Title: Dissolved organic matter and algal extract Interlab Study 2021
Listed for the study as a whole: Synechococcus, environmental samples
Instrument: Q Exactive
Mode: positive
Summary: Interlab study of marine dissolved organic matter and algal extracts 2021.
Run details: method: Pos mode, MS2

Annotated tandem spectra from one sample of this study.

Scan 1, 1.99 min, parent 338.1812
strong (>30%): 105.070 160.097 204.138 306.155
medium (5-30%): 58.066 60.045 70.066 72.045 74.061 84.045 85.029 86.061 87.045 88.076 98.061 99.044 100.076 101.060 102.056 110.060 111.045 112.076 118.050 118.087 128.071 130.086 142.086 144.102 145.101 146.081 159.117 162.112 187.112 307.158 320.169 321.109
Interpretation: Ion formula C14H28NO8+; adduct and structure open. Likely class: Organooxygen compounds.
Annotated peaks: 58.066 C3H8N+; 60.045 C2H6NO+; 70.066 C4H8N+; 72.045 C3H6NO+; 74.061 C3H8NO+; 84.045 C4H6NO+; 85.029 C4H5O2+; 86.061 C4H8NO+; 87.045 C4H7O2+; 88.076 C4H10NO+; 98.061 C5H8NO+; 99.044 C5H7O2+; 100.076 C5H10NO+; 101.060 C5H9O2+; 102.056 C4H8NO2+; 105.070 C8H9+; 110.060 C6H8NO+; 111.045 C6H7O2+; 112.076 C6H10NO+; 118.050 C4H8NO3+; 118.087 C5H12NO2+; 128.071 C6H10NO2+; 130.086 C6H12NO2+; 142.086 C7H12NO2+; 144.102 C7H14NO2+; 145.101 C11H13+; 146.081 C6H12NO3+; 159.117 C12H15+; 160.097 C7H14NO3+; 162.112 C7H16NO3+; 187.112 C13H15O+; 204.138 C13H18NO+; 306.155 C13H24NO7+ (CH4O lost)

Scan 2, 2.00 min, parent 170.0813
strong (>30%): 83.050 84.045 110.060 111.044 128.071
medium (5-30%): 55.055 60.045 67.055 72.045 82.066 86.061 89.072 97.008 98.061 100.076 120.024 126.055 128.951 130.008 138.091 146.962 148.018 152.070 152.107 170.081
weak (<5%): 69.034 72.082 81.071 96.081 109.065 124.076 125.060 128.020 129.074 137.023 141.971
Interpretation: Ion formula C8H12NO3+; adduct and structure open.
Annotated peaks: 55.055 C4H7+; 60.045 C2H6NO+; 67.055 C5H7+; 69.034 C4H5O+; 72.045 C3H6NO+ (C5H6O2 lost); 82.066 C5H8N+ (C3H4O3 lost); 83.050 C5H7O+ (C3H5NO2 lost); 84.045 C4H6NO+ (C4H6O2 lost); 86.061 C4H8NO+ (C4H4O2 lost); 98.061 C5H8NO+ (C3H4O2 lost); 100.076 C5H10NO+ (C3H2O2 lost); 109.065 C7H9O+ (CH3NO2 lost); 110.060 C6H8NO+ (C2H4O2 lost); 111.044 C6H7O2+ (C2H5NO lost); 124.076 C7H10NO+ (CH2O2 lost); 126.055 C6H8NO2+ (C2H4O lost); 128.071 C6H10NO2+ (C2H2O lost); 152.070 C8H10NO2+ (H2O lost); 170.081 C8H12NO3+ precursor

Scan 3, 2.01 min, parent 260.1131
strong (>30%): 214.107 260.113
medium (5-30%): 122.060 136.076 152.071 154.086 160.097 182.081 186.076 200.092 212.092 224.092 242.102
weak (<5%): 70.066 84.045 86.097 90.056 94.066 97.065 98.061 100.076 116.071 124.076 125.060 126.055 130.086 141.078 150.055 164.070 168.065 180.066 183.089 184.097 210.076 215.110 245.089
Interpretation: C11H18NO6+; most likely C11H17NO6 as [M+H]+. No structure assigned. Likely class: Carboxylic acids and derivatives.
Annotated peaks: 70.066 C4H8N+; 84.045 C4H6NO+; 86.097 C5H12N+; 90.056 C3H8NO2+; 94.066 C6H8N+; 97.065 C6H9O+; 98.061 C5H8NO+; 100.076 C5H10NO+; 116.071 C5H10NO2+; 122.060 C7H8NO+; 124.076 C7H10NO+; 125.060 C7H9O2+; 126.055 C6H8NO2+; 130.086 C6H12NO2+; 136.076 C8H10NO+; 150.055 C8H8NO2+; 152.071 C8H10NO2+; 154.086 C8H12NO2+; 160.097 C7H14NO3+; 168.065 C8H10NO3+ (C3H8O3 lost); 180.066 C9H10NO3+ (C2H8O3 lost); 182.081 C9H12NO3+ (C2H6O3 lost); 184.097 C9H14NO3+ (C2H4O3 lost); 186.076 C8H12NO4+ (C3H6O2 lost); 200.092 C9H14NO4+ (C2H4O2 lost); 210.076 C10H12NO4+ (CH6O2 lost); 212.092 C10H14NO4+ (CH4O2 lost); 214.107 C10H16NO4+ (CH2O2 lost); 224.092 C11H14NO4+ (2 H2O lost); 260.113 C11H18NO6+ precursor

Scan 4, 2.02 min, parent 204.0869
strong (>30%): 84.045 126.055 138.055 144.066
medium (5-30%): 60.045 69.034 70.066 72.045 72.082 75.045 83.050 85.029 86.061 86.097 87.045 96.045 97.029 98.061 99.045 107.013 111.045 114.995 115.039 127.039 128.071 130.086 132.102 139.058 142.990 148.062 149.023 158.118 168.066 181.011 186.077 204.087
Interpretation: Ion formula C8H14NO5+; adduct and structure open.
Annotated peaks: 60.045 C2H6NO+; 69.034 C4H5O+; 70.066 C4H8N+; 72.045 C3H6NO+; 72.082 C4H10N+; 75.045 C3H7O2+; 83.050 C5H7O+; 84.045 C4H6NO+; 85.029 C4H5O2+; 86.061 C4H8NO+; 86.097 C5H12N+; 87.045 C4H7O2+; 96.045 C5H6NO+; 97.029 C5H5O2+; 98.061 C5H8NO+; 99.045 C5H7O2+; 111.045 C6H7O2+ (C2H7NO3 lost); 115.039 C5H7O3+ (C3H7NO2 lost); 126.055 C6H8NO2+ (C2H6O3 lost); 127.039 C6H7O3+ (C2H7NO2 lost); 128.071 C6H10NO2+ (C2H4O3 lost); 130.086 C6H12NO2+ (C2H2O3 lost); 132.102 C6H14NO2+ (C2O3 lost); 138.055 C7H8NO2+ (CH6O3 lost); 144.066 C6H10NO3+ (C2H4O2 lost); 168.066 C8H10NO3+ (2 H2O lost); 186.077 C8H12NO4+ (H2O lost); 204.087 C8H14NO5+ precursor

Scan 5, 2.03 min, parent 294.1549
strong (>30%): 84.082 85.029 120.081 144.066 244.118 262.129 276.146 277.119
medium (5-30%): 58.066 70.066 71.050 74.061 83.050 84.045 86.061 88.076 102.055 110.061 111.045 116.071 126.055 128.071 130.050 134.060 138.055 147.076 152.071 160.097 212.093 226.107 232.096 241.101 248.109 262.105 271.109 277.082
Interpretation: C12H24NO7+; most likely C12H23NO7 as [M+H]+. No structure assigned.
Annotated peaks: 58.066 C3H8N+; 70.066 C4H8N+; 71.050 C4H7O+; 74.061 C3H8NO+; 83.050 C5H7O+; 84.045 C4H6NO+; 84.082 C5H10N+; 85.029 C4H5O2+; 86.061 C4H8NO+; 88.076 C4H10NO+; 102.055 C4H8NO2+; 110.061 C6H8NO+; 111.045 C6H7O2+; 116.071 C5H10NO2+; 120.081 C8H10N+; 126.055 C6H8NO2+; 128.071 C6H10NO2+; 130.050 C5H8NO3+; 134.060 C8H8NO+; 138.055 C7H8NO2+; 144.066 C6H10NO3+; 152.071 C8H10NO2+; 160.097 C7H14NO3+; 212.093 C10H14NO4+ (C2H10O3 lost); 226.107 C11H16NO4+ (CH8O3 lost); 244.118 C11H18NO5+ (CH6O2 lost); 262.129 C11H20NO6+ (CH4O lost); 276.146 C12H22NO6+ (H2O lost)

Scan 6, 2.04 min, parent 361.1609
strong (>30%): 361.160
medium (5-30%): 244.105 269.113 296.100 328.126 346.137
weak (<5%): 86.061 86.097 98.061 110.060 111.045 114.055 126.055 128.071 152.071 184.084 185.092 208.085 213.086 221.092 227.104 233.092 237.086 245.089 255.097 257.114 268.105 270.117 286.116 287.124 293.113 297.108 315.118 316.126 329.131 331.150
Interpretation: C15H25N2O8+; most likely C15H24N2O8 as [M+H]+. No structure assigned. Likely class: Carboxylic acids and derivatives.
Annotated peaks: 86.097 C5H12N+; 114.055 C5H8NO2+; 126.055 C6H8NO2+; 152.071 C8H10NO2+; 184.084 C8H12N2O3+•; 185.092 C8H13N2O3+; 255.097 C11H15N2O5+; 257.114 C11H17N2O5+; 269.113 C12H17N2O5+ (C3H8O3 lost); 287.124 C12H19N2O6+ (C3H6O2 lost); 293.113 C14H17N2O5+ (CH8O3 lost); 296.100 C13H16N2O6+•; 297.108 C13H17N2O6+ (C2H8O2 lost); 328.126 C14H20N2O7+•; 331.150 C14H23N2O7+ (CH2O lost); 361.160 C15H25N2O8+ precursor

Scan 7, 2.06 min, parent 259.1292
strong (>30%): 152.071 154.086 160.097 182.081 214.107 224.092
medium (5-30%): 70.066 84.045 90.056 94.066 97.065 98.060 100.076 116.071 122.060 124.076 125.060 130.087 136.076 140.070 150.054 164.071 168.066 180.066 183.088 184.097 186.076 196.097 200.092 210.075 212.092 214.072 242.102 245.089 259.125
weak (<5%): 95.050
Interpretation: Ion formula C11H19N2O5+; adduct and structure open.
Annotated peaks: 70.066 C4H8N+; 84.045 C4H6NO+; 90.056 C3H8NO2+; 94.066 C6H8N+; 95.050 C6H7O+; 97.065 C6H9O+; 98.060 C5H8NO+; 100.076 C5H10NO+; 116.071 C5H10NO2+; 122.060 C7H8NO+; 124.076 C7H10NO+; 125.060 C7H9O2+; 130.087 C6H12NO2+; 136.076 C8H10NO+; 140.070 C7H10NO2+; 152.071 C8H10NO2+; 154.086 C8H12NO2+; 160.097 C7H14NO3+ (C4H5NO2 lost); 164.071 C9H10NO2+ (C2H9NO3 lost); 168.066 C8H10NO3+ (C3H9NO2 lost); 180.066 C9H10NO3+ (C2H9NO2 lost); 182.081 C9H12NO3+ (C2H7NO2 lost); 184.097 C9H14NO3+ (C2H5NO2 lost); 186.076 C8H12NO4+ (C3H7NO lost); 196.097 C10H14NO3+ (CH5NO2 lost); 200.092 C9H14NO4+ (C2H5NO lost); 212.092 C10H14NO4+ (CH5NO lost); 214.072 C9H12NO5+ (C2H7N lost); 214.107 C10H16NO4+ (CH3NO lost); 224.092 C11H14NO4+ (H2O + NH3 lost)

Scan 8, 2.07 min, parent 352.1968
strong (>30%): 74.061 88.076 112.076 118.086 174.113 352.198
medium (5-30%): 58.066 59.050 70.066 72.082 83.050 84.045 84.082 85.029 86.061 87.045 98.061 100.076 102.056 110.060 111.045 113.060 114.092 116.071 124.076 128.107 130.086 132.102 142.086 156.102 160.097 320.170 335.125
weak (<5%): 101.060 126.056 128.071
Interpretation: Ion formula C15H30NO8+; adduct and structure open.
Annotated peaks: 58.066 C3H8N+; 59.050 C3H7O+; 70.066 C4H8N+; 72.082 C4H10N+; 74.061 C3H8NO+; 83.050 C5H7O+; 84.045 C4H6NO+; 84.082 C5H10N+; 85.029 C4H5O2+; 86.061 C4H8NO+; 87.045 C4H7O2+; 88.076 C4H10NO+; 98.061 C5H8NO+; 100.076 C5H10NO+; 101.060 C5H9O2+; 102.056 C4H8NO2+; 110.060 C6H8NO+; 111.045 C6H7O2+; 112.076 C6H10NO+; 113.060 C6H9O2+; 114.092 C6H12NO+; 116.071 C5H10NO2+; 118.086 C5H12NO2+; 124.076 C7H10NO+; 126.056 C6H8NO2+; 128.071 C6H10NO2+; 128.107 C7H14NO+; 130.086 C6H12NO2+; 132.102 C6H14NO2+; 142.086 C7H12NO2+; 156.102 C8H14NO2+; 160.097 C7H14NO3+; 174.113 C8H16NO3+; 320.170 C14H26NO7+ (CH4O lost); 352.198 C15H30NO8+ precursor

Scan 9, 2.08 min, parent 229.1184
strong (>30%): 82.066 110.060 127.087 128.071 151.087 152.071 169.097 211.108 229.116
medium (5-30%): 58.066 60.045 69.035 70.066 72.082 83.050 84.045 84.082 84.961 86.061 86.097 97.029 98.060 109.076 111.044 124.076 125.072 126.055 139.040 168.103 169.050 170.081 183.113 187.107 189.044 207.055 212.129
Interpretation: Ion formula C10H17N2O4+; adduct and structure open.
Ranked candidates for C10H18N2O5 [M+H-H2O]+: CC(=O)NC1C(O)OC(C)C(O)C1NC(C)=O (0.05); 2,4-diacetamido-2,4,6-trideoxy-altrose, CC(=O)NC1C(C)OC(O)C(NC(C)=O)C1O (0.05); other (0.90)
Annotated peaks: 58.066 C3H8N+; 60.045 C2H6NO+; 69.035 C4H5O+; 70.066 C4H8N+; 72.082 C4H10N+; 82.066 C5H8N+; 83.050 C5H7O+; 84.045 C4H6NO+; 84.082 C5H10N+; 86.061 C4H8NO+; 86.097 C5H12N+; 97.029 C5H5O2+; 98.060 C5H8NO+; 109.076 C6H9N2+; 110.060 C6H8NO+; 111.044 C6H7O2+; 124.076 C7H10NO+; 125.072 C6H9N2O+; 126.055 C6H8NO2+; 127.087 C6H11N2O+; 128.071 C6H10NO2+; 139.040 C7H7O3+ (C3H10N2O lost); 151.087 C8H11N2O+ (C2H6O3 lost); 152.071 C8H10NO2+ (C2H7NO2 lost); 168.103 C9H14NO2+ (CH3NO2 lost); 169.050 C8H9O4+ (C2H8N2 lost); 169.097 C8H13N2O2+ (C2H4O2 lost); 170.081 C8H12NO3+ (C2H5NO lost); 183.113 C9H15N2O2+ (CH2O2 lost); 211.108 C10H15N2O3+ (H2O lost)

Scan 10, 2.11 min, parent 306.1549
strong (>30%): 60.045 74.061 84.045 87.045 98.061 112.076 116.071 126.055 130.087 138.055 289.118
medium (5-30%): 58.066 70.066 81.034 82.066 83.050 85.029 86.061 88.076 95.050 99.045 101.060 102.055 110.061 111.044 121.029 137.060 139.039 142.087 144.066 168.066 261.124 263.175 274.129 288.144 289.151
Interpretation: Tentative composition C13H24NO7+.
Annotated peaks: 58.066 C3H8N+; 60.045 C2H6NO+; 70.066 C4H8N+; 74.061 C3H8NO+; 81.034 C5H5O+; 82.066 C5H8N+; 83.050 C5H7O+; 84.045 C4H6NO+; 85.029 C4H5O2+; 86.061 C4H8NO+; 87.045 C4H7O2+; 88.076 C4H10NO+; 95.050 C6H7O+; 98.061 C5H8NO+; 99.045 C5H7O2+; 101.060 C5H9O2+; 102.055 C4H8NO2+; 110.061 C6H8NO+; 111.044 C6H7O2+; 112.076 C6H10NO+; 116.071 C5H10NO2+; 121.029 C7H5O2+; 126.055 C6H8NO2+; 130.087 C6H12NO2+; 137.060 C8H9O2+; 138.055 C7H8NO2+; 139.039 C7H7O3+; 142.087 C7H12NO2+; 144.066 C6H10NO3+; 168.066 C8H10NO3+; 274.129 C12H20NO6+ (CH4O lost); 288.144 C13H22NO6+ (H2O lost)

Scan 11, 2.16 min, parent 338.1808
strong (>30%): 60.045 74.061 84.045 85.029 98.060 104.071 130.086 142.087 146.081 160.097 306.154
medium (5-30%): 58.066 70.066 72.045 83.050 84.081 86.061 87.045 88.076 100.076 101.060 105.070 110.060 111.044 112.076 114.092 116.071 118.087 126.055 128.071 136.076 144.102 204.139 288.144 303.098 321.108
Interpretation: C14H28NO8+; most likely C14H27NO8 as [M+H]+. No structure assigned. Likely class: Organooxygen compounds.
Annotated peaks: 58.066 C3H8N+; 60.045 C2H6NO+; 70.066 C4H8N+; 72.045 C3H6NO+; 74.061 C3H8NO+; 83.050 C5H7O+; 84.045 C4H6NO+; 84.081 C5H10N+; 85.029 C4H5O2+; 86.061 C4H8NO+; 87.045 C4H7O2+; 88.076 C4H10NO+; 98.060 C5H8NO+; 100.076 C5H10NO+; 101.060 C5H9O2+; 104.071 C4H10NO2+; 105.070 C8H9+; 110.060 C6H8NO+; 111.044 C6H7O2+; 112.076 C6H10NO+; 114.092 C6H12NO+; 116.071 C5H10NO2+; 118.087 C5H12NO2+; 126.055 C6H8NO2+; 128.071 C6H10NO2+; 130.086 C6H12NO2+; 136.076 C8H10NO+; 142.087 C7H12NO2+; 144.102 C7H14NO2+; 146.081 C6H12NO3+; 160.097 C7H14NO3+; 204.139 C13H18NO+; 288.144 C13H22NO6+ (CH6O2 lost)

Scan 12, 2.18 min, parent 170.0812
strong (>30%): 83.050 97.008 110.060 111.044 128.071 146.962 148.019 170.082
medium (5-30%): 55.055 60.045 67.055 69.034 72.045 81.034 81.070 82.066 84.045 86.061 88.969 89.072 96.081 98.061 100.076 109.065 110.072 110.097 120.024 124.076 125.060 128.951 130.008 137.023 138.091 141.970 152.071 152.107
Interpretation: Ion formula C8H12NO3+; adduct and structure open.
Annotated peaks: 55.055 C4H7+; 60.045 C2H6NO+; 67.055 C5H7+; 69.034 C4H5O+; 72.045 C3H6NO+ (C5H6O2 lost); 81.034 C5H5O+ (C3H7NO2 lost); 81.070 C6H9+ (C2H3NO3 lost); 82.066 C5H8N+ (C3H4O3 lost); 83.050 C5H7O+ (C3H5NO2 lost); 84.045 C4H6NO+ (C4H6O2 lost); 86.061 C4H8NO+ (C4H4O2 lost); 96.081 C6H10N+ (C2H2O3 lost); 98.061 C5H8NO+ (C3H4O2 lost); 100.076 C5H10NO+ (C3H2O2 lost); 109.065 C7H9O+ (CH3NO2 lost); 110.060 C6H8NO+ (C2H4O2 lost); 111.044 C6H7O2+ (C2H5NO lost); 124.076 C7H10NO+ (CH2O2 lost); 125.060 C7H9O2+ (CH3NO lost); 128.071 C6H10NO2+ (C2H2O lost); 152.071 C8H10NO2+ (H2O lost); 170.082 C8H12NO3+ precursor

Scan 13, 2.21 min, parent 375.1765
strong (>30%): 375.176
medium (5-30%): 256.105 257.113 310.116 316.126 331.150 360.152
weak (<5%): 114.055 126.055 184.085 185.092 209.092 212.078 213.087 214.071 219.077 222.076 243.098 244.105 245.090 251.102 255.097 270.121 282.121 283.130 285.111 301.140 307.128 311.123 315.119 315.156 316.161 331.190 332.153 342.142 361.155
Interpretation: C16H27N2O8+; most likely C16H26N2O8 as [M+H]+. No structure assigned.
Annotated peaks: 114.055 C5H8NO2+; 126.055 C6H8NO2+; 184.085 C8H12N2O3+•; 185.092 C8H13N2O3+; 209.092 C10H13N2O3+; 213.087 C9H13N2O4+; 214.071 C9H12NO5+; 243.098 C10H15N2O5+; 244.105 C10H16N2O5+•; 283.130 C13H19N2O5+ (C3H8O3 lost); 301.140 C13H21N2O6+ (C3H6O2 lost); 310.116 C14H18N2O6+•; 315.119 C13H19N2O7+ (C3H8O lost); 315.156 C14H23N2O6+ (C2H4O2 lost); 316.126 C13H20N2O7+•; 331.150 C14H23N2O7+ (C2H4O lost); 342.142 C15H22N2O7+•; 375.176 C16H27N2O8+ precursor

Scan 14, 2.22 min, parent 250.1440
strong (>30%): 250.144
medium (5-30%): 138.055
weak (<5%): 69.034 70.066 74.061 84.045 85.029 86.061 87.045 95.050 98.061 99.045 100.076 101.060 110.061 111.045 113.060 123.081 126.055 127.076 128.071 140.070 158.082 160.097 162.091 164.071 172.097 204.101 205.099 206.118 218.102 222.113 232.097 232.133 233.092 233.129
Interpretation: Ion formula C14H20NO3+; adduct and structure open.
Annotated peaks: 69.034 C4H5O+; 70.066 C4H8N+; 74.061 C3H8NO+; 84.045 C4H6NO+; 85.029 C4H5O2+; 86.061 C4H8NO+; 87.045 C4H7O2+; 95.050 C6H7O+; 98.061 C5H8NO+; 99.045 C5H7O2+; 100.076 C5H10NO+; 101.060 C5H9O2+; 110.061 C6H8NO+; 111.045 C6H7O2+; 113.060 C6H9O2+; 126.055 C6H8NO2+; 127.076 C7H11O2+; 128.071 C6H10NO2+; 138.055 C7H8NO2+; 140.070 C7H10NO2+; 158.082 C7H12NO3+ (C7H8 lost); 160.097 C7H14NO3+ (C7H6 lost); 162.091 C10H12NO+ (C4H8O2 lost); 164.071 C9H10NO2+ (C5H10O lost); 172.097 C8H14NO3+ (C6H6 lost); 206.118 C12H16NO2+ (C2H4O lost); 222.113 C12H16NO3+ (C2H4 lost); 250.144 C14H20NO3+ precursor

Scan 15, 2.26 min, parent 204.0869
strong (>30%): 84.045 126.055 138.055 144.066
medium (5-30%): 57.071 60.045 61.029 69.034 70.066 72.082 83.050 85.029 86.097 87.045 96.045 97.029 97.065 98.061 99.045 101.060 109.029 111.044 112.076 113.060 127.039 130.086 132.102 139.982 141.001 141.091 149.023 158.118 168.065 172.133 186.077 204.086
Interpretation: Ion formula C8H14NO5+; adduct and structure open.
Annotated peaks: 57.071 C4H9+; 60.045 C2H6NO+; 61.029 C2H5O2+; 69.034 C4H5O+; 70.066 C4H8N+; 72.082 C4H10N+; 83.050 C5H7O+; 84.045 C4H6NO+; 85.029 C4H5O2+; 86.097 C5H12N+; 87.045 C4H7O2+; 96.045 C5H6NO+; 97.029 C5H5O2+; 97.065 C6H9O+; 98.061 C5H8NO+; 99.045 C5H7O2+; 101.060 C5H9O2+; 109.029 C6H5O2+ (C2H9NO3 lost); 111.044 C6H7O2+ (C2H7NO3 lost); 112.076 C6H10NO+ (C2H4O4 lost); 113.060 C6H9O2+ (C2H5NO3 lost); 126.055 C6H8NO2+ (C2H6O3 lost); 127.039 C6H7O3+ (C2H7NO2 lost); 130.086 C6H12NO2+ (C2H2O3 lost); 132.102 C6H14NO2+ (C2O3 lost); 138.055 C7H8NO2+ (CH6O3 lost); 144.066 C6H10NO3+ (C2H4O2 lost); 168.065 C8H10NO3+ (2 H2O lost); 186.077 C8H12NO4+ (H2O lost); 204.086 C8H14NO5+ precursor

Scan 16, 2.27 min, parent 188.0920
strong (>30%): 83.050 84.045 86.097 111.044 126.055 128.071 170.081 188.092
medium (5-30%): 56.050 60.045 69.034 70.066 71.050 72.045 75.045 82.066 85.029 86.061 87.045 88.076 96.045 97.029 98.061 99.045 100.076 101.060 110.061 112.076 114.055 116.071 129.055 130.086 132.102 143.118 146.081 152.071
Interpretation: Ion formula C8H14NO4+; adduct and structure open. Likely class: Organooxygen compounds.
Annotated peaks: 56.050 C3H6N+; 60.045 C2H6NO+; 69.034 C4H5O+; 70.066 C4H8N+; 71.050 C4H7O+; 72.045 C3H6NO+; 75.045 C3H7O2+; 82.066 C5H8N+; 83.050 C5H7O+; 84.045 C4H6NO+; 85.029 C4H5O2+; 86.061 C4H8NO+; 86.097 C5H12N+; 87.045 C4H7O2+; 88.076 C4H10NO+; 96.045 C5H6NO+ (C3H8O3 lost); 97.029 C5H5O2+ (C3H9NO2 lost); 98.061 C5H8NO+ (C3H6O3 lost); 99.045 C5H7O2+ (C3H7NO2 lost); 100.076 C5H10NO+ (C3H4O3 lost); 101.060 C5H9O2+ (C3H5NO2 lost); 110.061 C6H8NO+ (C2H6O3 lost); 111.044 C6H7O2+ (C2H7NO2 lost); 112.076 C6H10NO+ (C2H4O3 lost); 114.055 C5H8NO2+ (C3H6O2 lost); 116.071 C5H10NO2+ (C3H4O2 lost); 126.055 C6H8NO2+ (C2H6O2 lost); 128.071 C6H10NO2+ (C2H4O2 lost); 129.055 C6H9O3+ (C2H5NO lost); 130.086 C6H12NO2+ (C2H2O2 lost); 132.102 C6H14NO2+ (C2O2 lost); 146.081 C6H12NO3+ (C2H2O lost); 152.071 C8H10NO2+ (2 H2O lost); 170.081 C8H12NO3+ (H2O lost); 188.092 C8H14NO4+ precursor

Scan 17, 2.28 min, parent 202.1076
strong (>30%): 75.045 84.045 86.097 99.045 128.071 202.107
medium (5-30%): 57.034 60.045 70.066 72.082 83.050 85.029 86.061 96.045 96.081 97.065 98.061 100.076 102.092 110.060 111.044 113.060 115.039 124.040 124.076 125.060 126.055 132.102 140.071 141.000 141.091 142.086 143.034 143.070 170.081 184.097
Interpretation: Ion formula C9H16NO4+; adduct and structure open.
Annotated peaks: 57.034 C3H5O+; 60.045 C2H6NO+; 70.066 C4H8N+; 72.082 C4H10N+; 75.045 C3H7O2+; 83.050 C5H7O+; 84.045 C4H6NO+; 85.029 C4H5O2+; 86.061 C4H8NO+; 86.097 C5H12N+; 96.045 C5H6NO+; 96.081 C6H10N+; 97.065 C6H9O+; 98.061 C5H8NO+; 99.045 C5H7O2+; 100.076 C5H10NO+; 102.092 C5H12NO+; 110.060 C6H8NO+ (C3H8O3 lost); 111.044 C6H7O2+ (C3H9NO2 lost); 113.060 C6H9O2+ (C3H7NO2 lost); 115.039 C5H7O3+ (C4H9NO lost); 124.040 C6H6NO2+ (C3H10O2 lost); 124.076 C7H10NO+ (C2H6O3 lost); 125.060 C7H9O2+ (C2H7NO2 lost); 126.055 C6H8NO2+ (C3H8O2 lost); 128.071 C6H10NO2+ (C3H6O2 lost); 132.102 C6H14NO2+ (C3H2O2 lost); 140.071 C7H10NO2+ (C2H6O2 lost); 141.091 C8H13O2+ (CH3NO2 lost); 142.086 C7H12NO2+ (C2H4O2 lost); 143.034 C6H7O4+ (C3H9N lost); 143.070 C7H11O3+ (C2H5NO lost); 170.081 C8H12NO3+ (CH4O lost); 184.097 C9H14NO3+ (H2O lost); 202.107 C9H16NO4+ precursor

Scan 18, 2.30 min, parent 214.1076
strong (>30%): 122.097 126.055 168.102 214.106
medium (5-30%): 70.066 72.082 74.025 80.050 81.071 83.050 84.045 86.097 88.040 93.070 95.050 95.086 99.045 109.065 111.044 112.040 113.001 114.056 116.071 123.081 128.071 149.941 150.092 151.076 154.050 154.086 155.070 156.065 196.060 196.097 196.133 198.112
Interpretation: C10H15NO4, [M+H]+: kainic acid or an isomer (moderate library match). C=C(C)C1CNC(C(=O)O)C1CC(=O)O. Class: Organic acids and derivatives > Carboxylic acids and derivatives.
Annotated peaks: 80.050 C5H6N+; 81.071 C6H9+; 83.050 C5H7O+; 84.045 C4H6NO+; 86.097 C5H12N+; 88.040 C3H6NO2+; 93.070 C7H9+; 95.050 C6H7O+; 95.086 C7H11+; 109.065 C7H9O+; 111.044 C6H7O2+; 112.040 C5H6NO2+; 114.056 C5H8NO2+; 116.071 C5H10NO2+ (C5H6O2 lost); 122.097 C8H12N+ (C2H4O4 lost); 126.055 C6H8NO2+ (C4H8O2 lost); 128.071 C6H10NO2+ (C4H6O2 lost); 150.092 C9H12NO+ (CH2O2 + H2O lost); 151.076 C9H11O2+ (CH5NO2 lost); 154.050 C7H8NO3+ (C3H8O lost); 154.086 C8H12NO2+ (C2H4O2 lost); 168.102 C9H14NO2+ (CH2O2 lost); 196.097 C10H14NO3+ (H2O lost); 214.106 C10H16NO4+ precursor
